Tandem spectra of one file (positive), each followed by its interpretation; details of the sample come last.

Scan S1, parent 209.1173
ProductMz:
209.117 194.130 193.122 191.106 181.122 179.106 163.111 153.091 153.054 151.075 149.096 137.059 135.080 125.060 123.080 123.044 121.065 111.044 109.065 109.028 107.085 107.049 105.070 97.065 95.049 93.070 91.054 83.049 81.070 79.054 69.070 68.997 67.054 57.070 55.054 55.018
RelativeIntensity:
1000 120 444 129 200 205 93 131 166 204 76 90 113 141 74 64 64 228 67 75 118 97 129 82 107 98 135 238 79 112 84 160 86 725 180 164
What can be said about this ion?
Ion formula C12H17O3+; adduct and structure open. RT = 13.7 min

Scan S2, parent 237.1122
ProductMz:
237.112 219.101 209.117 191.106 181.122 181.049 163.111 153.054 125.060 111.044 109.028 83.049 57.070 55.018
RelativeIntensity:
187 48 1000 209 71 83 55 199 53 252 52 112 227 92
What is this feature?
Ion formula C13H17O4+; adduct and structure open. RT = 13.7 min

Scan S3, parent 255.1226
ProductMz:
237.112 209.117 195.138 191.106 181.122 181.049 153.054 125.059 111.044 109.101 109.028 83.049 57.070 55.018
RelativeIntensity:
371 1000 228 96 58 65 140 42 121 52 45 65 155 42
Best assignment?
Ion formula C13H19O5+; adduct and structure open. RT = 13.7 min

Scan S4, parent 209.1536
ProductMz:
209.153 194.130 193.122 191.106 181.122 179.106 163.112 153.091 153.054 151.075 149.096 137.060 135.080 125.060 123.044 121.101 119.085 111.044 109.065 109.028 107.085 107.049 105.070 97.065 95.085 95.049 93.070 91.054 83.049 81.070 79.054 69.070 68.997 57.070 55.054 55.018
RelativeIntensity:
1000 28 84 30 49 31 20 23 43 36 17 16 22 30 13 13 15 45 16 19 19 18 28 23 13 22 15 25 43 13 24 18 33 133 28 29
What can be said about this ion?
Fragments: 193.122 C12H17O2+, 181.122 C11H17O2+, 111.044 C6H7O2+, 57.070 C4H9+. Ion C13H21O2+, likely [M+H]+ of C13H20O2; structure open. Class: Pyrans. RT = 13.7 min

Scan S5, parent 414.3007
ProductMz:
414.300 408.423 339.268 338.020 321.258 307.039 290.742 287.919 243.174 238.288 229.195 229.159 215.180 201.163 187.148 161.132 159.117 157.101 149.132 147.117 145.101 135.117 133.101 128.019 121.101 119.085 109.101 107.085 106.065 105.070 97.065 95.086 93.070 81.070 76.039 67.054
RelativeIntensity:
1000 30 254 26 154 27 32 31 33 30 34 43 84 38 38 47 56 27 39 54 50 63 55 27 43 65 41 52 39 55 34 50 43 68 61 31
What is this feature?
Main product ions: 339.268 C24H35O+, 321.258 C24H33+. Ion formula C26H40NO3+; adduct and structure open. Class: Steroids and steroid derivatives. RT = 13.8 min

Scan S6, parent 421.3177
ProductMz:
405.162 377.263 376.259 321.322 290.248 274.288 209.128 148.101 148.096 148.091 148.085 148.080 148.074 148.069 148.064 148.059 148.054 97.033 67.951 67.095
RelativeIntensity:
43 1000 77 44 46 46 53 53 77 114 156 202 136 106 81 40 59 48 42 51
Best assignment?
Not annotated. RT = 13.8 min

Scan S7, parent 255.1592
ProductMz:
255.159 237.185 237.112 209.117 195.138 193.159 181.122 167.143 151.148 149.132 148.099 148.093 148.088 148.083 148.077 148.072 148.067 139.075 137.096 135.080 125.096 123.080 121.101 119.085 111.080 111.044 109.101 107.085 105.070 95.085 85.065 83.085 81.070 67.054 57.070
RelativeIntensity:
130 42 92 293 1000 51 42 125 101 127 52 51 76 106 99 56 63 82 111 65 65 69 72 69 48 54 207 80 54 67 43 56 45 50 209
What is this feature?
Ion C14H23O4+, likely [M+H]+ of C14H22O4; structure open. RT = 13.8 min

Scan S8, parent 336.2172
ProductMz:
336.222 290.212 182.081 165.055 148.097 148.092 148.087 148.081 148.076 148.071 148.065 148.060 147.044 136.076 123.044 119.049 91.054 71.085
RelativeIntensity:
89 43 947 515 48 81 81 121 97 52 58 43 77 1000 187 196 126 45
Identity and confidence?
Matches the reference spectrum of C10:0 N-Acyl Tyrosine. Formula C19H29NO4, ion [M+H]+, structure CCCCCCCCCC(=O)NC(Cc1ccc(O)cc1)C(=O)O. Isomers are not excluded. RT = 13.8 min

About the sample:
Organism: Escherichia coli
Acquired on: Orbitrap Fusion Lumos
Preparation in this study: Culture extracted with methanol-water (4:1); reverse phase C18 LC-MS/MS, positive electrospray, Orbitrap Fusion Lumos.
Study design: Escherichia coli BL21(DE3) expressing a Bifidobacterium bile salt hydrolase is grown overnight with bile acids. Two sets were tested: unconjugated cholic and deoxycholic acid (CD) and conjugated taurocholic and glycocholic acid (TG). Untreated cultures and medium-only controls are included.
Method: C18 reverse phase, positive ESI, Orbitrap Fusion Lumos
Treatment: cholic acid and deoxycholic acid
Genotype: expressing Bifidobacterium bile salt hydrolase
Bile acid set: unconjugated (CD)
Extract: methanol-water (4:1)
Material: bacterial culture
Strain: BL21(DE3)
Study: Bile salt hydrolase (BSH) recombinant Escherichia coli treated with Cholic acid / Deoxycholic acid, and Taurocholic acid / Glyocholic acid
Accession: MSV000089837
